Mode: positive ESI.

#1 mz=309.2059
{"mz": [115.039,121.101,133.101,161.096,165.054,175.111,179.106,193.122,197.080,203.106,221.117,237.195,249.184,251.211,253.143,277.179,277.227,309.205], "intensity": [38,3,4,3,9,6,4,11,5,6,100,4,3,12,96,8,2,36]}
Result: C18H29O4+; most likely C18H28O4 as [M+H]+. No structure assigned. Estimated probability 0.95. RT = 12.0 min.
Peak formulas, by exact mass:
  115.039: C5H7O3+ loss of C13H22O
  133.101: C10H13+ loss of C8H16O4
  165.054: C9H9O3+ loss of C9H20O
  175.111: C12H15O+ loss of C6H14O3
  193.122: C12H17O2+ loss of C6H12O2
  197.080: C10H13O4+ loss of C8H16
  221.117: C13H17O3+ loss of C5H12O
  253.143: C14H21O4+ loss of C4H8
  277.179: C17H25O3+ loss of CH4O
  309.205: C18H29O4+ (precursor)

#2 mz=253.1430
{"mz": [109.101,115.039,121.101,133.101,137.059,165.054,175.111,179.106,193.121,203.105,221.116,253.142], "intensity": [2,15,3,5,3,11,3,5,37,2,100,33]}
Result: C14H21O4+; most likely C14H20O4 as [M+H]+. No structure assigned. Estimated probability 0.96. RT = 12.3 min.
Possible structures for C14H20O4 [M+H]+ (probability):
  COC(=O)CCC(=O)C1=C(C)C(=O)CCC1(C)C (in silico) 9%
  COC(=O)C1(C)CC2C(=O)CC1(C)C(=O)C2(C)C 7%
  other 84%
Peak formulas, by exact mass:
  115.039: C5H7O3+ loss of C9H14O
  133.101: C10H13+ loss of C4H8O4
  165.054: C9H9O3+ loss of C5H12O
  179.106: C11H15O2+ loss of C3H6O2
  193.121: C12H17O2+ loss of C2H4O2
  221.116: C13H17O3+ loss of CH4O
  253.142: C14H21O4+ (precursor)

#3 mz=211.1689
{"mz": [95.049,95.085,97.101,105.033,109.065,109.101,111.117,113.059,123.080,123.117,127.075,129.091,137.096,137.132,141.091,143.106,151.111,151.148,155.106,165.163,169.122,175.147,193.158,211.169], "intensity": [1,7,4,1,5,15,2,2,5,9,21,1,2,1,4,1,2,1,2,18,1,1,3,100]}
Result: C13H23O2+; most likely C13H22O2 as [M+H]+. No structure assigned. Estimated probability 0.99. RT = 12.5 min.
Possible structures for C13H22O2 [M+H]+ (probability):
  2-heptyl-3,4-dimethyl-2H-furan-5-one, CCCCCCCC1OC(=O)C(C)=C1C 17%
  5-methyl-3-(5-methylheptyl)furan-2(5H)-one, CCC(C)CCCCC1=CC(C)OC1=O 4%
  3-nonylideneoxolan-2-one, CCCCCCCCC=C1CCOC1=O 3%
  other 76%
Peak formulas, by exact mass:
  95.049: C6H7O+ loss of C7H16O
  95.085: C7H11+ loss of C6H12O2
  97.101: C7H13+ loss of C6H10O2
  109.065: C7H9O+ loss of C6H14O
  109.101: C8H13+ loss of C5H10O2
  111.117: C8H15+ loss of C5H8O2
  113.059: C6H9O2+ loss of C7H14
  123.080: C8H11O+ loss of C5H12O
  123.117: C9H15+ loss of C4H8O2
  127.075: C7H11O2+ loss of C6H12
  137.096: C9H13O+ loss of C4H10O
  141.091: C8H13O2+ loss of C5H10
  151.111: C10H15O+ loss of C3H8O
  151.148: C11H19+ loss of C2H4O2
  155.106: C9H15O2+ loss of C4H8
  165.163: C12H21+ loss of CH2O2
  193.158: C13H21O+ loss of H2O
  211.169: C13H23O2+ (precursor)

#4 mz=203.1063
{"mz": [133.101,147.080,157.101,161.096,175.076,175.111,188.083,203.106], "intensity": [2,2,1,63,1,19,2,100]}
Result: Ion formula C13H15O2+; adduct and structure open. Estimated probability 1.00. RT = 12.6 min.
Peak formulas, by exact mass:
  161.096: C11H13O+ loss of C2H2O
  175.111: C12H15O+ loss of CO
  203.106: C13H15O2+ (precursor)

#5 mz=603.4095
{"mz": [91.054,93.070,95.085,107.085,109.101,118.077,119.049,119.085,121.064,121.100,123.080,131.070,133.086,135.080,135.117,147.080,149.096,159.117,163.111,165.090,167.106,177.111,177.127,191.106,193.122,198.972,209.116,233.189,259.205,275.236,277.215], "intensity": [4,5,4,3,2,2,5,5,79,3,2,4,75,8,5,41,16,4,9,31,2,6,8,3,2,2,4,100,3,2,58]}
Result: Level 3: related to the [M+H]+ ion of Nonoxynol-9, CCCCCCCCCc1ccc(OCCOCCOCCOCCOCCOCCOCCOCCOCCO)cc1, with -CH2 (-14.0157 Da). Formula C32H58O10, [M+H]+. The link is tentative. RT = 14.9 min.
Peak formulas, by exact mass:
  91.054: C7H7+
  121.064: C8H9O+
  133.086: C6H13O3+
  147.080: C10H11O+
  165.090: C10H13O2+
  177.111: C8H17O4+
  209.116: C12H17O3+
  233.189: C16H25O+
  277.215: C18H29O2+

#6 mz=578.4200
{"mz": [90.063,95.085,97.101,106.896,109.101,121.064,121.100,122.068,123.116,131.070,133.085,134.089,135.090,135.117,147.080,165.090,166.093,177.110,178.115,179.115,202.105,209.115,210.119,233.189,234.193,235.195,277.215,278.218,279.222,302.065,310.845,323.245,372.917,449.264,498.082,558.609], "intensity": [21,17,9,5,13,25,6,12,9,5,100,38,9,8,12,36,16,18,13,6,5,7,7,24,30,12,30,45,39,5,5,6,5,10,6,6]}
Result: Ion formula C28H61NNaO9+; adduct and structure open. Another ion of the same compound would help confirm this. Estimated probability 0.95. RT = 15.0 min.
Peak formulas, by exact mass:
  95.085: C7H11+
  97.101: C7H13+
  109.101: C8H13+
  121.064: C8H9O+
  121.100: C9H13+
  123.116: C9H15+
  131.070: C6H11O3+
  133.085: C6H13O3+
  135.117: C10H15+
  147.080: C10H11O+
  165.090: C10H13O2+
  202.105: C7H17NNaO4+

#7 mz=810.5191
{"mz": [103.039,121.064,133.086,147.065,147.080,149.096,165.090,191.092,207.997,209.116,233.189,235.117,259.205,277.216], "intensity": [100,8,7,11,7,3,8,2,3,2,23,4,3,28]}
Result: C40H76NO15+; most likely C40H72O15 as [M+NH4]+. No structure assigned. Estimated probability 0.98. RT = 15.5 min.
Possible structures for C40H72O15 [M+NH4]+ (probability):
  CCCCCCCCc1ccc(OCCOCCOCCOCCOCCOCCOCCOCCOCCOCCOCCOCCOCC(=O)O)cc1 25%
  CC(C)(C)CC(C)(C)c1ccc(OCCOCCOCCOCCOCCOCCOCCOCCOCCOCCOCCOCCOCC(=O)O)cc1 (in silico) 13%
  other 62%
Peak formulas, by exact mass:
  103.039: C4H7O3+
  121.064: C8H9O+
  133.086: C6H13O3+
  147.065: C6H11O4+
  147.080: C10H11O+
  165.090: C10H13O2+
  233.189: C16H25O+
  277.216: C18H29O2+

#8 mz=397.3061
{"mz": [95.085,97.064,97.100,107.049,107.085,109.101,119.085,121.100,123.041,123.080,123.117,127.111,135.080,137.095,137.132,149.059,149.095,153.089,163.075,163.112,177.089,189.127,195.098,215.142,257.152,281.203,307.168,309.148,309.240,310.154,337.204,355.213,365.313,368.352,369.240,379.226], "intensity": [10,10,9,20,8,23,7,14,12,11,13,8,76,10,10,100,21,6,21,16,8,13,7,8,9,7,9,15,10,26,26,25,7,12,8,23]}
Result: Ion formula C22H41N2O4+; adduct and structure open. Another ion of the same compound would help confirm this. Estimated probability 0.91. RT = 16.5 min.
Peak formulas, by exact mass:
  95.085: C7H11+
  97.064: C6H9O+
  97.100: C7H13+
  107.049: C7H7O+
  107.085: C8H11+
  109.101: C8H13+
  119.085: C9H11+
  121.100: C9H13+
  123.041: C2H7N2O4+
  123.080: C8H11O+
  123.117: C9H15+
  127.111: C8H15O+
  135.080: C9H11O+
  137.095: C9H13O+
  137.132: C10H17+
  149.059: C9H9O2+
  149.095: C10H13O+
  163.075: C10H11O2+
  163.112: C11H15O+
  189.127: C13H17O+
  215.142: C15H19O+ loss of C7H22N2O3
  309.240: C19H33O3+ loss of C3H8N2O

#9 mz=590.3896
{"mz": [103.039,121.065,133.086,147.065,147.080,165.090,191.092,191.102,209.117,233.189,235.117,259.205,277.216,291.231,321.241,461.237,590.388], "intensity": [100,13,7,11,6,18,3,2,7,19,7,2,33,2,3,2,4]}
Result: C30H56NO10+; most likely C30H52O10 as [M+NH4]+. No structure assigned. Estimated probability 0.98. RT = 16.9 min.
Possible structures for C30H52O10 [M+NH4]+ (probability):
  CC(C)(C)CC(C)(C)c1ccc(OCCOCCOCCOCCOCCOCCOCCOCC(=O)O)cc1 (in silico) 20%
  CCCCCCCCc1ccc(OCCOCCOCCOCCOCCOCCOCCOCC(=O)O)cc1 8%
  other 72%
Peak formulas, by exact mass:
  103.039: C4H7O3+
  121.065: C8H9O+
  133.086: C6H13O3+
  147.065: C6H11O4+
  147.080: C10H11O+
  165.090: C10H13O2+
  209.117: C12H17O3+
  233.189: C16H25O+
  235.117: C10H19O6+
  277.216: C18H29O2+
  590.388: C30H56NO10+ (precursor)

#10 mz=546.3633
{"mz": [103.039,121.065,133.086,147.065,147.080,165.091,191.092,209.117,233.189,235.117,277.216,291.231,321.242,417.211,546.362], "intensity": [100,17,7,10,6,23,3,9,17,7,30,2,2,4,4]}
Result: C28H52NO9+; most likely C28H48O9 as [M+NH4]+. No structure assigned. Class: Benzene and substituted derivatives. Estimated probability 0.99. RT = 17.3 min.
Possible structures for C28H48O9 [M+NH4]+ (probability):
  CC(C)(C)CC(C)(C)c1ccc(OCCOCCOCCOCCOCCOCCOCC(=O)O)cc1 (in silico) 21%
  other 79%
Peak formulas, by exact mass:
  103.039: C4H7O3+
  121.065: C8H9O+
  133.086: C6H13O3+
  147.065: C6H11O4+
  147.080: C10H11O+
  165.091: C10H13O2+
  209.117: C12H17O3+
  233.189: C16H25O+
  235.117: C10H19O6+
  277.216: C18H29O2+
  417.211: C20H33O9+ loss of C8H19N
  546.362: C28H52NO9+ (precursor)

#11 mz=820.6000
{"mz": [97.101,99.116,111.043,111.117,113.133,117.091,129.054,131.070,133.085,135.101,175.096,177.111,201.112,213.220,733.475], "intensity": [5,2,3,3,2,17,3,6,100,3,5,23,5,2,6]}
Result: C40H86NO15+; most likely C40H82O15 as [M+NH4]+. No structure assigned. Class: Organooxygen compounds. Estimated probability 0.95. RT = 18.2 min.
Possible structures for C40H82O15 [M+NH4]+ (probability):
  CCCCCCCCCCCCOCCOCCOCCOCCOCCOCCOCCOCCOCCOCCOCCOCCOCCOCCO 45%
  other 55%
Peak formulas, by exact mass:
  97.101: C7H13+
  117.091: C6H13O2+
  131.070: C6H11O3+
  133.085: C6H13O3+
  175.096: C8H15O4+
  177.111: C8H17O4+
  201.112: C10H17O4+

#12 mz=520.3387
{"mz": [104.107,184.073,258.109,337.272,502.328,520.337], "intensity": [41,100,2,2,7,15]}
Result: [M+H]+ of LPC 18:2, C26H50NO7P (rule-based lipid annotation). RT = 18.6 min.
Peak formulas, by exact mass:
  104.107: C5H14NO+
  184.073: C5H15NO4P+
  502.328: C26H49NO6P+ loss of H2O
  520.337: C26H51NO7P+ (precursor)

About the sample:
Organism or sample type: Homo sapiens
Acquired on: LTQ Orbitrap Velos
Preparation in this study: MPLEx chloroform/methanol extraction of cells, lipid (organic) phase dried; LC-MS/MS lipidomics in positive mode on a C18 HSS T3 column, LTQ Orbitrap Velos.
This injection: method: lipidomics LC-MS/MS, HSST3 column, positive mode; material: primary lung fibroblasts; time: 0 h; treatment: icMERS-CoV infection
Data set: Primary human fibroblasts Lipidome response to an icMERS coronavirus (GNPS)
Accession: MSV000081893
